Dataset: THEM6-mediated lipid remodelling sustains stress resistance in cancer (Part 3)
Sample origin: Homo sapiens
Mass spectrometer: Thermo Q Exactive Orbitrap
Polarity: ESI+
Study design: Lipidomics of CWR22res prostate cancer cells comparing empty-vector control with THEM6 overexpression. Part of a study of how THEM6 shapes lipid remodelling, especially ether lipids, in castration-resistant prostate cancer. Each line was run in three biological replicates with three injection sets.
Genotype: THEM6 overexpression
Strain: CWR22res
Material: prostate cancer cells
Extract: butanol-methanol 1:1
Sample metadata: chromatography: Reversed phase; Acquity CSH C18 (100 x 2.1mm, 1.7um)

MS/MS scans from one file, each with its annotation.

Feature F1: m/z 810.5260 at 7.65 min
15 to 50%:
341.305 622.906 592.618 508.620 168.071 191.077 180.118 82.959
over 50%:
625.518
PS 38:5, C44H76NO10P, [M+H]+; phosphatidylserine by its class-specific fragments. Only the total of carbons and double bonds is known.
Assigned peaks: 341.305 C21H41O3+; 625.518 C41H69O4+

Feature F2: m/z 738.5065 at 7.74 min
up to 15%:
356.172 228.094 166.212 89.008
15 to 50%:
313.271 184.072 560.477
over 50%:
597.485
The ion is C41H73NO8P+. Likely class: Glycerophospholipids. (p = 0.99).
Assigned peaks: 184.072 C5H15NO4P+; 313.271 C19H37O3+; 356.172 C18H29O5P+•; 560.477 C32H67NO4P+; 597.485 C39H65O4+

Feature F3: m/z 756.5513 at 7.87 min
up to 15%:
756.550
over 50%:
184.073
[M+H]+ of PC 34:3, C42H78NO8P. (p = 0.92).
Assigned peaks: 184.073 C5H15NO4P+; 756.550 C42H79NO8P+ precursor

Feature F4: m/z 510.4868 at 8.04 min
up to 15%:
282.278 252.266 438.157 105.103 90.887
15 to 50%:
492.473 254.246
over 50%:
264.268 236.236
Fragments are those of a ceramide. Mass fits Cer 32:1;O2, C32H63NO3, as [M+H]+. Only the total of carbons and double bonds is known.
Assigned peaks: 236.236 C16H30N+; 254.246 C16H32NO+; 264.268 C18H34N+; 282.278 C18H36NO+

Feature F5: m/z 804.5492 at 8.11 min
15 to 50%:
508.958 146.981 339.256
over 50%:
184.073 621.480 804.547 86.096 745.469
The ion is C44H80NNaO8P+. Likely class: Glycerophospholipids. Another ion of the same compound would help confirm this. (p = 0.93).
Assigned peaks: 86.096 C5H12N+; 146.981 C2H5NaO4P+; 339.256 C23H33NO+•; 804.547 C44H80NNaO8P+ precursor

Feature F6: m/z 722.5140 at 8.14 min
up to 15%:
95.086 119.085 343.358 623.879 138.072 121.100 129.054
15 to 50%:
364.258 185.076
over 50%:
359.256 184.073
Formula only (level 4): ion C41H73NO7P+; adduct uncertain.
Assigned peaks: 95.086 C7H11+; 119.085 C9H11+; 121.100 C9H13+; 129.054 C6H9O3+; 184.073 C5H15NO4P+; 359.256 C23H35O3+; 364.258 C22H36O4+•

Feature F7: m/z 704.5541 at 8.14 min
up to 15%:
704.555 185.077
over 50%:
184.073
C39H79NO7P+; most likely C39H78NO7P as [M+H]+. No structure assigned. Likely class: Glycerophospholipids. (p = 0.97).
Assigned peaks: 184.073 C5H15NO4P+; 704.555 C39H79NO7P+ precursor

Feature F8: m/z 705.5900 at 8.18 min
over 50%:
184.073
The ion is C39H82N2O6P+. (p = 0.97).
Assigned peaks: 184.073 C5H15NO4P+

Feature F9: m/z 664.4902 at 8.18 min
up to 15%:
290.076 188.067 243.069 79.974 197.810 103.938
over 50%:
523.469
Level 3: PE 30:0 | C35H70NO8P | [M+H]+.
Assigned peaks: 290.076 C11H17NO6P+; 523.469 C33H63O4+

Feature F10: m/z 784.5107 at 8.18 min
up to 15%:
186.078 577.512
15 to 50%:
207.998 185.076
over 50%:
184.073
The ion is C40H76NNaO10P+. Another ion of the same compound would help confirm this. (p = 0.91).
Assigned peaks: 207.998 C3H8NNaO6P+; 577.512 C35H70NaO4+

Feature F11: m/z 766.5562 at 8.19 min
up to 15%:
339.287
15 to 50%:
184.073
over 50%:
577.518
The ion is C40H81NO10P+. (p = 0.94).
Assigned peaks: 184.073 C5H15NO4P+; 339.287 C21H39O3+; 577.518 C37H69O4+

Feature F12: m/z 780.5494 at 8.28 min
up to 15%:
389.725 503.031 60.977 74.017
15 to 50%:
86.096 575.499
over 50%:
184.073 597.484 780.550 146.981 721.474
The ion is C42H80NNaO8P+. Likely class: Glycerophospholipids. (p = 0.99).
Assigned peaks: 86.096 C5H12N+; 146.981 C2H5NaO4P+; 721.474 C39H71NaO8P+; 780.550 C42H80NNaO8P+ precursor

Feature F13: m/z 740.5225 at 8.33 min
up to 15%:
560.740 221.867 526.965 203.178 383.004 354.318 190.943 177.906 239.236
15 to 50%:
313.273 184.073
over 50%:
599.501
The ion is C41H75NO8P+. (p = 1.00).
Assigned peaks: 184.073 C5H15NO4P+; 203.178 C15H23+; 239.236 C16H31O+; 313.273 C19H37O3+; 599.501 C39H67O4+

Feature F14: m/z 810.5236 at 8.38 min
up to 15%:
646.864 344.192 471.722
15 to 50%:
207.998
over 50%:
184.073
The ion is C42H78NNaO10P+. Likely class: Glycerophospholipids. (p = 0.92).
Assigned peaks: 207.998 C3H8NNaO6P+

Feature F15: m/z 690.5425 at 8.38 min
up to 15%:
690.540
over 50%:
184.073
The ion is C38H77NO7P+. Likely class: Glycerophospholipids. (p = 0.99).
Assigned peaks: 184.073 C5H15NO4P+; 690.540 C38H77NO7P+ precursor

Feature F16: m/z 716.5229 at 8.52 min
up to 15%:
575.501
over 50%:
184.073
The ion is C39H75NO8P+. Likely class: Glycerophospholipids. (p = 0.99).
Assigned peaks: 184.073 C5H15NO4P+; 575.501 C37H67O4+

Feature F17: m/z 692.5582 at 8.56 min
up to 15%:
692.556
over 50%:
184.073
[M+H]+ of PC O-30:0, C38H78NO7P. (p = 0.98).
Assigned peaks: 184.073 C5H15NO4P+; 692.556 C38H79NO7P+ precursor

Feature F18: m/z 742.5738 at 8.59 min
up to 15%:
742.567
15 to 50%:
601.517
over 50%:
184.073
[M+H]+ of PC O-34:3, C42H80NO7P (rule-based lipid annotation). Sum composition; the individual chains are not resolved.
Assigned peaks: 184.073 C5H15NO4P+; 601.517 C39H69O4+; 742.567 C42H81NO7P+ precursor

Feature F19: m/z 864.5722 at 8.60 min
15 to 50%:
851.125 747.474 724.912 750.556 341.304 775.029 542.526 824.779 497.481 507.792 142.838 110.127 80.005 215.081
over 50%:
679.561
PS 42:6, C48H82NO10P, [M+H]+; phosphatidylserine by its class-specific fragments.
Assigned peaks: 341.304 C21H41O3+; 542.526 C37H68NO+; 747.474 C46H68O6P+; 750.556 C47H77NO4P+

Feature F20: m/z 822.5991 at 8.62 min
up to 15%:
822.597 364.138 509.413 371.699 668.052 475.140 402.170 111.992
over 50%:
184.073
The ion is C47H85NO8P+. Likely class: Glycerophospholipids. (p = 0.96).
Assigned peaks: 184.073 C5H15NO4P+; 822.597 C47H85NO8P+ precursor
